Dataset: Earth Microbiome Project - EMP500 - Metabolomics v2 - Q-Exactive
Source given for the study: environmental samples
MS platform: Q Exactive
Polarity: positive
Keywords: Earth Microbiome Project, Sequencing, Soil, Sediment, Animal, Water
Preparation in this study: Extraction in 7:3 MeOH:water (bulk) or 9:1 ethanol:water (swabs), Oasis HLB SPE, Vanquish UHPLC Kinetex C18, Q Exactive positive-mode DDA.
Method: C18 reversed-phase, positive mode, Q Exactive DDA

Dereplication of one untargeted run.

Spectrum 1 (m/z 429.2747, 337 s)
70.0654 / 17 C4H8N+,
79.0544 / 15 C6H7+,
91.0542 / 3,
93.0699 / 40 C7H9+,
115.0865 / 3,
121.1011 / 18 C9H13+,
131.0854 / 7 C10H11+,
149.0961 / 100 C10H13O+,
218.1539 / 29 C14H20NO+,
235.1802 / 4,
245.1647 / 15 C15H21N2O+,
263.1752 / 11 C15H23N2O2+,
411.2621 / 3,
429.2729 / 8 precursor
Result: Ion C25H37N2O4+, likely [M+H]+ of C25H36N2O4; structure open. Likely class: Carboxylic acids and derivatives.

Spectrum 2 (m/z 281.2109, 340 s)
55.0547 / 12 C4H7+,
67.0545 / 23 C5H7+,
71.0858 / 41 C5H11+,
79.0543 / 11 C6H7+,
81.0700 / 19 C6H9+,
83.0856 / 9 C6H11+,
93.0699 / 17 C7H9+,
95.0491 / 16 C6H7O+,
95.0855 / 18 C7H11+,
99.0804 / 28 C6H11O+,
107.0855 / 11 C8H11+,
109.1011 / 18 C8H13+,
137.0960 / 20 C9H13O+,
147.1166 / 9 C11H15+,
151.1116 / 48 C10H15O+,
165.1273 / 9 C11H17O+,
263.2005 / 69 C17H27O2+ (loss of H2O),
281.2109 / 100 precursor
Result: Level 3: related to FA 18:3;O, with -CH2 (-14.0157 Da). Formula C17H28O3, [M+H]+. Probably one CH2 fewer (demethylated form or lower homolog); the site is not known. Treat the relationship as a lead only.

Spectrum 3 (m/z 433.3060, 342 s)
67.0545 / 10 C5H7+,
70.0654 / 100 C4H8N+,
81.0700 / 28 C6H9+,
93.0699 / 3,
115.0865 / 41 C5H11N2O+,
116.0706 / 8 C5H10NO2+,
123.1167 / 33 C9H15+,
133.0966 / 4 C5H13N2O2+,
220.1696 / 29 C14H22NO+,
237.1965 / 4 C14H25N2O+,
247.1806 / 15 C15H23N2O+,
265.1909 / 30 C15H25N2O2+,
266.1756 / 7 C15H24NO3+,
283.2015 / 54 C15H27N2O3+,
433.3049 / 42 precursor
Result: Composition C25H41N2O4+; not identified further.

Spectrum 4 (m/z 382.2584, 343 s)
67.0546 / 5 C5H7+,
71.0858 / 15 C5H11+,
80.0496 / 12 C5H6N+,
97.1012 / 6 C7H13+,
99.0804 / 11 C6H11O+,
107.0855 / 8 C8H11+,
125.0960 / 9 C8H13O+,
138.1276 / 6 C9H16N+,
164.1069 / 24 C10H14NO+,
173.1172 / 7 C9H17O3+,
189.1118 / 6 C9H17O4+,
192.1381 / 100 C12H18NO+,
248.1642 / 4 C15H22NO2+,
262.2160 / 5 C17H28NO+,
290.2112 / 43 C18H28NO2+ (loss of C3H8O3),
308.2216 / 4 C18H30NO3+ (loss of C3H6O2),
364.2483 / 15 C21H34NO4+ (loss of H2O),
382.2622 / 15 precursor
Result: Ion C21H36NO5+, likely [M+H]+ of C21H35NO5; structure open.

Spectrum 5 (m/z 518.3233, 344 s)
60.0812 / 6 C3H10N+,
86.0965 / 22 C5H12N+,
104.1069 / 87 C5H14NO+,
124.9997 / 7 C2H6O4P+,
184.0732 / 100 C5H15NO4P+,
500.3124 / 5 C26H47NO6P+ (loss of H2O),
518.3217 / 12 precursor
Result: Lipid: LPC 18:3 (C26H48NO7P, [M+H]+).

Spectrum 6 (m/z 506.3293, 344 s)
81.0700 / 25 C6H9+,
95.0855 / 33 C7H11+,
107.0855 / 21 C8H11+,
109.1011 / 21 C8H13+,
121.1011 / 27 C9H13+,
126.0219 / 77 C2H8NO3S+,
133.1010 / 21 C10H13+,
135.1167 / 30 C10H15+,
147.1167 / 32 C11H15+,
149.1324 / 28 C11H17+,
161.1324 / 37 C12H17+,
175.1481 / 33 C13H19+,
189.1635 / 19 C14H21+,
201.1636 / 45 C15H21+,
215.1794 / 39 C16H23+,
250.1109 / 19 C10H20NO4S+,
381.3150 / 44 C27H41O+,
506.3293 / 100 precursor
Result: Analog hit: (((7a,12b)-7,12-dihydroxy-24-oxocholan-24-yl)amino)ethanesulfonic acid | CC(CCC(=O)NCCS(=O)(=O)O)C1CCC2C3C(O)CC4CCCCC4(C)C3CC(O)C12C | [M+H-2H2O]+ | delta +42.0470 | +C3H6. That gives C29H48NO4S+. The formula is firmer than the structure.

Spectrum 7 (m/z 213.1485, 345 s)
67.0546 / 79 C5H7+,
69.0702 / 32 C5H9+,
79.0544 / 30 C6H7+,
81.0700 / 100 C6H9+,
83.0856 / 26 C6H11+,
85.0286 / 19 C4H5O2+,
91.0542 / 18 C7H7+,
93.0699 / 75 C7H9+,
95.0856 / 26 C7H11+,
97.0648 / 22 C6H9O+,
107.0854 / 40 C8H11+,
111.0806 / 16 C7H11O+,
121.1010 / 30 C9H13+ (loss of C3H8O3),
135.1169 / 20 C10H15+ (loss of C2H6O3),
149.1326 / 53 C11H17+ (loss of CH2O2 + H2O),
157.1008 / 16,
159.1168 / 26 C12H15+ (loss of 3 H2O),
171.1166 / 17
Result: Composition C12H21O3+; not identified further.

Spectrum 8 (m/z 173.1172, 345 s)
55.0547 / 5 C4H7+,
59.0496 / 5 C3H7O+,
67.0546 / 82 C5H7+,
81.0700 / 9 C6H9+ (loss of C3H8O3),
83.0857 / 9 C6H11+ (loss of C3H6O3),
85.0649 / 3,
91.0542 / 4 C7H7+ (loss of C2H10O3),
93.0700 / 3,
95.0855 / 5 C7H11+ (loss of C2H6O3),
109.1012 / 100 C8H13+ (loss of CH2O2 + H2O),
119.0854 / 7 C9H11+ (loss of 3 H2O),
131.0855 / 10,
137.0960 / 3,
145.1011 / 4,
173.1172 / 9 precursor
Result: Composition C9H17O3+; not identified further.

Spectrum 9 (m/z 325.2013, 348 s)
67.0546 / 39 C5H7+,
71.0858 / 26,
79.0544 / 27 C6H7+,
81.0700 / 30 C6H9+,
93.0699 / 45 C7H9+,
95.0855 / 100 C7H11+,
99.0805 / 20,
107.0856 / 28 C8H11+,
109.1011 / 93 C8H13+,
119.0854 / 20 C9H11+,
121.1012 / 50 C9H13+,
125.0961 / 21 C8H13O+,
135.1167 / 34 C10H15+,
137.0961 / 27 C9H13O+,
145.1012 / 26 C11H13+,
155.1066 / 34 C9H15O2+,
163.1116 / 28 C11H15O+,
227.1270 / 20
Result: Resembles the [M+H-H2O]+ spectrum of FA 18:3;O2 (m/z 293.2111); the precursor differs by +O2. That gives C18H29O5+. Treat the relationship as a lead only.

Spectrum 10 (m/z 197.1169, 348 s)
55.0547 / 9 C4H7+,
57.0704 / 8 C4H9+,
67.0545 / 14 C5H7+,
69.0702 / 19 C5H9+,
81.0336 / 100 C5H5O+,
81.0700 / 16 C6H9+,
83.0493 / 19 C5H7O+,
83.0857 / 11 C6H11+,
91.0542 / 19 C7H7+,
93.0699 / 8 C7H9+,
95.0490 / 9 C6H7O+,
97.0648 / 9 C6H9O+,
105.0699 / 14 C8H9+ (loss of C3H8O3),
109.1012 / 10 C8H13+ (loss of C3H4O3),
119.0855 / 8 C9H11+ (loss of C2H6O3),
133.1010 / 22 C10H13+ (loss of CH2O2 + H2O),
151.1114 / 8 C10H15O+ (loss of CH2O2),
179.1066 / 15 C11H15O2+ (loss of H2O)
Result: Ion C11H17O3+, likely [M+H]+ of C11H16O3; structure open.
Candidates for C11H16O3 [M+H]+, with the chance of each: 7-(furan-2-yl)heptanoic acid, O=C(O)CCCCCCc1ccco1 (in silico) (15%); something else (85%)

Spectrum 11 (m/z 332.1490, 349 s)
105.0335 / 16 C7H5O+,
105.1059 / 6,
121.0651 / 8 C8H9O+,
124.0887 / 6,
125.9680 / 8,
149.0598 / 100 C9H9O2+,
296.2072 / 7
Result: Composition C18H22NO5+; not identified further.

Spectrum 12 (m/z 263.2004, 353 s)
67.0545 / 47 C5H7+,
79.0544 / 46 C6H7+,
81.0700 / 68 C6H9+,
91.0542 / 31 C7H7+,
93.0699 / 86 C7H9+,
95.0855 / 76 C7H11+,
105.0699 / 24 C8H9+,
107.0855 / 58 C8H11+,
109.1011 / 39 C8H13+,
119.0855 / 42 C9H11+,
121.1011 / 100 C9H13+,
133.1011 / 64 C10H13+,
135.1167 / 40 C10H15+,
147.1167 / 29 C11H15+,
175.1480 / 29 C13H19+ (loss of C4H8O2),
199.1480 / 25 C15H19+ (loss of C2H8O2),
245.2262 / 60,
263.2008 / 52 precursor
Result: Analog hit: FA 18:4 ethyl ester | [M+H]+ | delta -42.0470 | -C3H6. That gives C17H26O2 ([M+H]+). Probably C3H6 fewer (shorter chain); the site is not known. Treat the relationship as a lead only.

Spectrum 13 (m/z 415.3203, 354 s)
81.0700 / 6,
95.0856 / 8 C7H11+,
97.1011 / 6,
107.0855 / 7 C8H11+,
119.0855 / 15 C9H11+,
121.1010 / 6 C9H13+,
133.1011 / 7 C10H13+,
145.1011 / 12 C11H13+,
147.1168 / 8 C11H15+,
159.1168 / 9 C12H15+,
199.1481 / 8 C15H19+,
213.1637 / 9 C16H21+,
227.1793 / 9 C17H23+,
241.1947 / 7 C18H25+,
255.2107 / 6 C19H27+,
289.2159 / 6 C19H29O2+,
397.3100 / 100 C27H41O2+ (loss of H2O),
415.3214 / 23 precursor
Result: trihydroxycholestanoic acid, C27H46O5, [M+H-2H2O]+, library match (level 2). SMILES CC(CCCC(C)C1CCC2C3C(O)CC4CC(O)CCC4(C)C3CC(O)C12C)C(=O)O. (Steroids and steroid derivatives)

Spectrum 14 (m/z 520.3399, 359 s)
99.0440 / 5 C5H7O2+,
105.0334 / 13 C7H5O+,
149.0596 / 100 C9H9O2+,
184.0732 / 9 C5H15NO4P+,
193.0857 / 13 C11H13O3+,
337.1278 / 4
Result: Composition C26H51NO7P+; not identified further. Likely class: Glycerophospholipids.

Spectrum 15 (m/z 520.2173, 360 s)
99.0440 / 5 C5H7O2+,
105.0335 / 12 C7H5O+,
149.0597 / 100 C9H9O2+,
184.0732 / 9,
193.0858 / 13 C11H13O3+,
337.1281 / 4 C17H21O7+
Result: Ion C26H34NO10+, likely [M+NH4]+ of C26H30O10; structure open. Likely class: Benzene and substituted derivatives.
Candidates for C26H30O10 [M+NH4]+, with the chance of each: O=C(CCC(=O)OCCOCCOC(=O)c1ccccc1)OCCOCCOC(=O)c1ccccc1 (in silico) (23%); something else (77%)

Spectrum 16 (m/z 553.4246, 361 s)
67.0546 / 18 C5H7+,
69.0702 / 14 C5H9+,
81.0700 / 28 C6H9+,
93.0698 / 15 C7H9+,
95.0855 / 34 C7H11+,
107.0854 / 13 C8H11+,
109.1011 / 16 C8H13+,
119.0855 / 15 C9H11+,
121.1012 / 15 C9H13+,
131.0854 / 15 C10H11+,
133.1011 / 14 C10H13+,
145.1010 / 20 C11H13+,
157.1012 / 16 C12H13+,
159.1168 / 20 C12H15+,
171.1167 / 19 C13H15+,
173.1323 / 14 C13H17+,
185.1324 / 15 C14H17+,
553.4250 / 100 precursor
Result: Ion formula probably C36H57O4+.

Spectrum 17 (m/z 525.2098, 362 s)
81.0700 / 3 C6H9+,
93.0699 / 3 C7H9+,
95.0856 / 4 C7H11+,
97.1013 / 4 C7H13+,
105.0338 / 4 C7H5O+,
107.0856 / 3 C8H11+,
109.1009 / 4 C8H13+,
149.0957 / 3 C10H13O+,
157.0835 / 51 C6H14NaO3+,
163.0752 / 4 C10H11O2+,
189.0160 / 6 C8H6NaO4+,
261.1098 / 47 C13H18NaO4+,
305.0999 / 35 C14H18NaO6+,
309.1679 / 4 C15H26NaO5+,
403.1738 / 15,
409.1258 / 16 C21H22NaO7+,
409.2563 / 10,
525.2062 / 100 precursor
Result: Ion C27H34NaO9+, likely [M+Na]+ of C27H34O9; structure open. Likely class: Benzene and substituted derivatives.

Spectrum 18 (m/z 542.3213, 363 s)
86.0965 / 19 C5H12N+,
104.1069 / 100 C5H14NO+,
146.9817 / 20 C2H5NaO4P+,
337.2733 / 5 C21H37O3+,
483.2478 / 43 C23H41NaO7P+ (loss of C3H9N),
542.3204 / 9 precursor
Result: Ion C26H50NNaO7P+, likely [M+Na]+ of C26H50NO7P; structure open. Likely class: Glycerophospholipids.

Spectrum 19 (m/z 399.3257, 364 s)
81.0700 / 25 C6H9+,
93.0697 / 13 C7H9+,
95.0855 / 38 C7H11+,
107.0855 / 14 C8H11+,
109.1012 / 25 C8H13+,
119.0857 / 17 C9H11+,
121.1011 / 21 C9H13+,
133.1009 / 16 C10H13+,
135.1166 / 29 C10H15+,
147.1169 / 23 C11H15+,
149.1325 / 20 C11H17+,
161.1325 / 31 C12H17+,
163.1482 / 13 C12H19+,
175.1479 / 20 C13H19+,
201.1640 / 16 C15H21+,
203.1795 / 14 C15H23+,
215.1796 / 22 C16H23+,
399.3276 / 100 precursor
Result: Level 3: related to the [M+H-2H2O]+ ion of ChenoDeoxyCholic acid, CC(CCC(=O)O)C1CCC2C3C(O)CC4CC(O)CCC4(C)C3CCC12C, with +C3H6 (+42.0470 Da). That gives C27H43O2+.

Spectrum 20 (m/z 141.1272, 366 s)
55.0547 / 35 C4H7+ (loss of C5H10O),
57.0704 / 7 C4H9+ (loss of C5H8O),
67.0546 / 55 C5H7+ (loss of C4H10O),
69.0702 / 6 C5H9+ (loss of C4H8O),
71.0131 / 5,
79.0544 / 6 C6H7+ (loss of C3H10O),
81.0700 / 100 C6H9+ (loss of C3H8O),
95.0855 / 11 C7H11+ (loss of C2H6O),
97.1012 / 3,
99.0441 / 5,
113.9636 / 4,
123.1168 / 7 C9H15+ (loss of H2O)
Result: Ion C9H17O+, likely [M+H]+ of C9H16O; structure open. Likely class: Organooxygen compounds.
Candidates for C9H16O [M+H]+, with the chance of each: 8-Nonen-2-one, C=CCCCCCC(C)=O (25%); 5-methyloct-7-en-2-one, C=CCC(C)CCC(C)=O (3%); something else (72%)

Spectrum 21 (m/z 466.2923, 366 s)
55.0548 / 4 C4H7+,
57.0703 / 4 C4H9+,
62.0605 / 24 C2H8NO+,
67.0546 / 4,
69.0702 / 9 C5H9+,
81.0700 / 8 C6H9+,
83.0857 / 8 C6H11+,
93.0698 / 4 C7H9+,
95.0855 / 12 C7H11+,
97.1011 / 6 C7H13+,
109.1011 / 5 C8H13+,
121.1012 / 4 C9H13+,
135.1170 / 5 C10H15+,
155.0104 / 6 C3H8O5P+,
251.2382 / 5,
294.2795 / 10 C19H36NO+,
325.2737 / 100 C20H37O3+,
466.2956 / 6 precursor
Result: LPE 17:1, C22H44NO7P, [M+H]+; lysophosphatidylethanolamine by its class-specific fragments. Double-bond position and branching are not determined.

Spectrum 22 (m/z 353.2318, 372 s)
57.0340 / 41 C3H5O+,
67.0546 / 47 C5H7+,
81.0701 / 55 C6H9+,
93.0699 / 39 C7H9+,
95.0854 / 49 C7H11+,
97.0650 / 30 C6H9O+,
97.1012 / 27 C7H13+,
107.0855 / 35 C8H11+,
109.0259 / 42,
109.1011 / 32 C8H13+,
119.0854 / 31 C9H11+,
121.1010 / 37 C9H13+,
123.0801 / 41 C8H11O+,
159.0806 / 55 C11H11O+,
233.1540 / 49 C15H21O2+,
271.1687 / 53 C18H23O2+ (loss of C2H10O3),
289.1794 / 100 C18H25O3+ (loss of C2H8O2),
335.2209 / 37 C20H31O4+ (loss of H2O)
Result: Composition C20H33O5+; not identified further.

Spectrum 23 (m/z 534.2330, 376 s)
105.0335 / 13 C7H5O+,
113.0597 / 5 C6H9O2+,
149.0597 / 100 C9H9O2+,
193.0858 / 17 C11H13O3+
Result: Ion C27H36NO10+, likely [M+NH4]+ of C27H32O10; structure open. Likely class: Benzene and substituted derivatives.
Candidates for C27H32O10 [M+NH4]+, with the chance of each: O=C(CCCC(=O)OCCOCCOC(=O)c1ccccc1)OCCOCCOC(=O)c1ccccc1 (in silico) (20%); something else (80%)

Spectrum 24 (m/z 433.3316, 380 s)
81.0701 / 24 C6H9+,
95.0855 / 25 C7H11+,
97.1012 / 15 C7H13+,
107.0855 / 22 C8H11+,
109.1012 / 29 C8H13+,
121.1012 / 14 C9H13+,
133.1012 / 16 C10H13+,
135.1168 / 15 C10H15+,
145.1012 / 20 C11H13+,
147.1169 / 24 C11H15+,
159.1169 / 24 C12H15+,
161.1325 / 19 C12H17+,
173.1325 / 15 C13H17+,
199.1481 / 15 C15H19+,
289.2163 / 14 C19H29O2+,
379.2997 / 30 C27H39O+ (loss of 3 H2O),
397.3102 / 100 C27H41O2+ (loss of 2 H2O),
415.3208 / 15 C27H43O3+ (loss of H2O)
Result: Composition C27H45O4+; not identified further. Likely class: Steroids and steroid derivatives.

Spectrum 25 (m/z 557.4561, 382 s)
67.0546 / 19 C5H7+,
69.0702 / 16 C5H9+,
81.0700 / 31 C6H9+,
83.0856 / 12 C6H11+,
93.0699 / 13 C7H9+,
95.0856 / 28 C7H11+,
105.0699 / 18 C8H9+,
107.0856 / 10 C8H11+,
109.1011 / 16 C8H13+,
119.0855 / 25 C9H11+,
121.1012 / 11 C9H13+,
131.0856 / 11 C10H11+,
133.1013 / 12 C10H13+,
145.1013 / 10 C11H13+,
147.1168 / 9 C11H15+,
161.1326 / 14 C12H17+,
175.1481 / 14 C13H19+,
557.4565 / 100 precursor
Result: Composition C36H61O4+; not identified further. Likely class: Fatty Acyls.

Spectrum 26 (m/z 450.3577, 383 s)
81.0700 / 8 C6H9+,
95.0856 / 12 C7H11+,
97.1013 / 6 C7H13+,
109.1012 / 14 C8H13+,
133.1012 / 7 C10H13+,
147.1167 / 8 C11H15+,
159.1169 / 9 C12H15+,
161.1326 / 7 C12H17+,
199.1478 / 8 C15H19+,
213.1641 / 7 C16H21+,
227.1800 / 6 C17H23+,
241.1952 / 7 C18H25+,
255.2094 / 6,
271.2063 / 9,
289.2164 / 7 C19H29O2+,
379.2997 / 31 C27H39O+ (loss of H9NO3),
397.3102 / 100 C27H41O2+ (loss of 2 H2O + NH3),
415.3206 / 48 C27H43O3+ (loss of H2O + NH3)
Result: Composition C27H48NO4+; not identified further. Likely class: Steroids and steroid derivatives.

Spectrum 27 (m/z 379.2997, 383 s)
81.0701 / 24 C6H9+,
95.0855 / 13 C7H11+,
109.1012 / 29 C8H13+,
129.0698 / 30 C10H9+,
143.0854 / 14 C11H11+,
145.1013 / 11 C11H13+,
155.0855 / 18 C12H11+,
169.1012 / 30 C13H13+,
171.1168 / 11 C13H15+,
183.1169 / 13 C14H15+,
197.1323 / 14 C15H17+,
209.1325 / 25 C16H17+,
211.1481 / 80 C16H19+,
251.1795 / 17 C19H23+,
253.1950 / 11 C19H25+,
297.2214 / 28 C21H29O+ (loss of C6H10),
361.2889 / 19 C27H37+ (loss of H2O),
379.2999 / 100 precursor
Result: Composition C27H39O+; not identified further. Likely class: Steroids and steroid derivatives.

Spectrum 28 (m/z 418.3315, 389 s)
67.0546 / 4,
69.0701 / 3,
81.0701 / 6 C6H9+,
95.0855 / 7 C7H11+,
121.0648 / 100 C8H9O+,
138.0914 / 38 C8H12NO+,
400.3214 / 35 C26H42NO2+ (loss of H2O)
Result: Ion C26H44NO3+, likely [M+H]+ of C26H43NO3; structure open. Likely class: Phenols.

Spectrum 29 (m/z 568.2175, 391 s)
105.0335 / 14 C7H5O+,
149.0598 / 100 C9H9O2+,
193.0859 / 22 C11H13O3+
Result: Ion C30H34NO10+, likely [M+NH4]+ of C30H30O10; structure open.
Candidates for C30H30O10 [M+NH4]+, with the chance of each: O=C(OCCOCCOC(=O)c1ccccc1C(=O)OCCOCCOC(=O)c1ccccc1)c1ccccc1 (in silico) (19%); something else (81%)
